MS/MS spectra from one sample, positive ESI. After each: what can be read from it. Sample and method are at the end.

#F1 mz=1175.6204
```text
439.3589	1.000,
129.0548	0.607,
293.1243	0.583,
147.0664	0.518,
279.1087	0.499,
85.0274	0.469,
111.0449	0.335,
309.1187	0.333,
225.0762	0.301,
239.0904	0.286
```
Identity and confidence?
The ion is C58H95O24+. Estimated probability 0.94. It comes off at 3.1 min.

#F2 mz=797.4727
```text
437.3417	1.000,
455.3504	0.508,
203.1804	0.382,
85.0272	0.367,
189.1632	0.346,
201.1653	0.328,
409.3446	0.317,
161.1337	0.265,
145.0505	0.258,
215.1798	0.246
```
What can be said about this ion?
C42H69O14+; most likely C42H68O14 as [M+H]+. No structure assigned. Estimated probability 0.95. It comes off at 3.1 min.

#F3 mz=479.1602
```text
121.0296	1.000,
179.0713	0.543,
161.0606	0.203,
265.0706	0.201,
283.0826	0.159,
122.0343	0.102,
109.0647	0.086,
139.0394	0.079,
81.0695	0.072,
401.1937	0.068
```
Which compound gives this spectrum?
The ion is C23H27O11+. Class: Prenol lipids. Estimated probability 1.00. It comes off at 2.2 min.

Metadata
Instrument: Maxis II HD Bruker q-TOF
Study design: A library of pure natural product standards isolated from various species was analyzed by untargeted LC-MS/MS in positive ion mode to build spectral libraries. of 96-well plates were pooled by column, and blank runs are included.
Run type: standard
Project: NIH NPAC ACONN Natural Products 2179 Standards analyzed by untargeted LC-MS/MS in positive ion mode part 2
